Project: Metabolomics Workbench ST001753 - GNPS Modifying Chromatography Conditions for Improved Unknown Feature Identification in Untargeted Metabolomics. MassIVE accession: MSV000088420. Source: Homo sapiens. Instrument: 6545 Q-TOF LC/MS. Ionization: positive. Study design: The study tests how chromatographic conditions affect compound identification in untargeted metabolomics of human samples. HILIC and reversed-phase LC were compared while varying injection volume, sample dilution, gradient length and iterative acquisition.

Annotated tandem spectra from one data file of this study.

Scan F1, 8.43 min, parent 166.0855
> 50 %: 120.081 [C8H10N+ (CH2O2 lost)] | 10–50 %: 103.054 [C8H7+ (CH5NO2 lost)]	56.049	86.097	79.055 [C6H7+ (C3H5NO2 lost)]	148.110 | ≤ 10 %: 93.070 [C7H9+ (C2H3NO2 lost)]	57.934	57.071	125.045	82.956	107.052	91.053 [C7H7+ (C2H5NO2 lost)]	84.045	119.087	104.064	68.943	93.043	110.071
Assignment: [M+H]+ of C9H11NO2. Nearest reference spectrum Phenylalanine, NC(Cc1ccccc1)C(=O)O; the fit is partial, so an isomer is as likely. Class: Organic acids and derivatives > Carboxylic acids and derivatives.

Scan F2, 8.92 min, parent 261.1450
> 50 %: 86.097 [C5H12N+]	84.045 [C4H6NO+] | 10–50 %: 132.102 [C6H14NO2+]	198.112 [C10H16NO3+ (CH5NO2 lost)]	130.050 [C5H8NO3+] | ≤ 10 %: 142.050 [C6H8NO3+]
Assignment: [M+H]+, C11H20N2O5, O=C(CCC(N)C(=O)O)NC(CC(C)C)C(=O)O, gamma-Glutamylleucine [level 2] Stereochemistry is not determined.

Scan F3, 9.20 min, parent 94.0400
> 50 %: 67.030 [C3H3N2+ (HCN lost)]	94.040 [C4H4N3+ precursor] | 10–50 %: 77.038	40.018 [C2H2N+ (C2H2N2 lost)]	78.046	65.964	51.024 | ≤ 10 %: 92.047	49.989
Assignment: C4H4N3+; most likely C4H3N3 as [M+H]+. No structure assigned.
Structure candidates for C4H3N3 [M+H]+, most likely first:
2-(aminomethylidene)propanedinitrile, N#CC(C#N)=CN, p=0.08
1H-imidazole-5-carbonitrile, N#Cc1cnc[nH]1, p=0.06
not listed, p=0.86

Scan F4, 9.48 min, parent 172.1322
> 50 %: 55.019 [C3H3O+]	154.122 [C9H16NO+ (H2O lost)]	95.086 [C7H11+ (C2H7NO2 lost)]	137.095 [C9H13O+ (H2O + NH3 lost)] | 10–50 %: 67.054 [C5H7+]	93.070 [C7H9+ (C2H9NO2 lost)]	91.055 [C7H7+ (C2H11NO2 lost)]	119.086 [C9H11+ (2 H2O + NH3 lost)]	172.130	110.097 [C7H12N+ (C2H6O2 lost)]	109.100 [C8H13+ (CH5NO2 lost)]	136.111 [C9H14N+ (2 H2O lost)] | ≤ 10 %: 126.127 [C8H16N+ (CH2O2 lost)]	56.050	127.097	58.067	117.042	56.966	97.938	109.066 [C7H9O+ (C2H9NO lost)]	44.981	42.033	92.053
Assignment: Level 2: gabapentin | C9H17NO2 | [M+H]+ | O=C(O)CC1(CN)CCCCC1. Class: Organic acids and derivatives / Carboxylic acids and derivatives.

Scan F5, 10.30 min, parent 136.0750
> 50 %: 91.055 [C7H7+ (CH3NO lost)] | 10–50 %: 79.053 [C6H7+ (C2H3NO lost)]	93.057	80.050 [C5H6N+ (C3H4O lost)]	136.073	77.038 [C6H5+ (C2H5NO lost)]	119.034 | ≤ 10 %: 107.050 [C7H7O+ (CH3N lost)]	53.940	82.004	78.048	92.024	94.023	118.067
Assignment: Composition C8H10NO+; not identified further.

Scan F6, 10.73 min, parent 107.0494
> 50 %: 77.039 [C6H5+ (CH2O lost)] | 10–50 %: 79.054 [C6H7+ (CO lost)]	107.049 [C7H7O+ precursor]	91.052	51.023 [C4H3+ (C3H4O lost)]	80.051 | ≤ 10 %: 88.931	62.981
Assignment: Composition C7H7O+; not identified further.

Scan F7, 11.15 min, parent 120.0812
> 50 %: 103.055 [C8H7+ (NH3 lost)] | 10–50 %: 77.039 [C6H5+ (C2H5N lost)]	91.054 [C7H7+ (CH3N lost)]	120.079 [C8H10N+ precursor] | ≤ 10 %: 74.060	55.934	65.038 [C5H5+ (C3H5N lost)]	74.006	59.072	93.032	65.028	93.043	104.047	102.092
Assignment: Composition C8H10N+; not identified further.

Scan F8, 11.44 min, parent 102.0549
> 50 %: 56.050 [C3H6N+ (CH2O2 lost)] | 10–50 %: 60.987	41.039 [C3H5+ (CH3NO2 lost)]	84.044 [C4H6NO+ (H2O lost)]	72.936 | ≤ 10 %: 46.030 [CH4NO+ (C3H4O lost)]	85.027	70.955	72.081	42.043	56.936	55.935	56.942	44.973	73.952	84.080
Assignment: C4H8NO2+; most likely C4H7NO2 as [M+H]+. No structure assigned.

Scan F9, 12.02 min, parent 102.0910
> 50 %: 58.065 [C3H8N+ (C2H4O lost)]	84.081 [C5H10N+ (H2O lost)]	60.987	45.034 [C2H5O+ (C3H7N lost)] | 10–50 %: 44.051 [C2H6N+ (C3H6O lost)]	46.029 [CH4NO+ (C4H8 lost)]	43.055 [C3H7+ (C2H5NO lost)]	43.018 [C2H3O+ (C3H9N lost)]	73.938	56.049 [C3H6N+ (C2H6O lost)]	56.965	74.059 [C3H8NO+ (C2H4 lost)]	76.028	69.056	102.091 [C5H12NO+ precursor]	55.053 [C4H7+ (CH5NO lost)]	57.070 [C4H9+ (CH3NO lost)] | ≤ 10 %: 73.953	68.049 [C4H6N+ (CH6O lost)]	41.040 [C3H5+ (C2H7NO lost)]	72.081 [C4H10N+ (CH2O lost)]	85.951	71.929
Assignment: Composition C5H12NO+; not identified further.

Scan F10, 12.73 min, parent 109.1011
> 50 %: 67.054 [C5H7+ (C3H6 lost)]	53.039 [C4H5+ (C4H8 lost)] | 10–50 %: 41.039 [C3H5+ (C5H8 lost)]	92.050	93.056	43.055 [C3H7+ (C5H6 lost)]	77.039	81.042	107.087	55.042	94.040	81.070 [C6H9+ (C2H4 lost)]	68.048	75.023	66.047	63.942	65.039 [C5H5+ (C3H8 lost)]	78.032	82.064 | ≤ 10 %: 55.018	80.937	54.939	81.097
Assignment: Composition C8H13+; not identified further.

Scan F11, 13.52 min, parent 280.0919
> 50 %: 221.017 [C5H11NaO6P+ (C3H9N lost)] | 10–50 %: 104.108 [C5H14NO+ choline]	86.097 [C5H12N+]	110.071	60.082 | ≤ 10 %: 163.954	166.000	176.990	120.078	172.004	79.053 [C6H7+]	184.082
Assignment: [M+Na]+ of C8H20NO6P: Glycero-3-phosphocholine, C[N+](C)(C)CCOP(=O)([O-])OCC(O)CO. Class: Glycerophospholipids.
Structure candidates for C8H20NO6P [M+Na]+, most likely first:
Glycero-3-phosphocholine, C[N+](C)(C)CCOP(=O)([O-])OCC(O)CO, p=0.92
not listed, p=0.08

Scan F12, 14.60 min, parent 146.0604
> 50 %: 91.054 [C7H7+ (C2HNO lost)]	146.059 [C9H8NO+ precursor]	118.065 [C8H8N+ (CO lost)]	117.057 | 10–50 %: 128.048 [C9H6N+ (H2O lost)]	51.941	57.936	59.930	67.934	86.941	60.938	55.935	55.054	59.993	82.064	105.004	44.050	52.019 [C3H2N+ (C6H6O lost)]	43.017 [C2H3O+]	77.037 [C6H5+ (C3H3NO lost)] | ≤ 10 %: 104.048	71.929	61.928	72.006	68.063
Assignment: Composition C9H8NO+; not identified further.
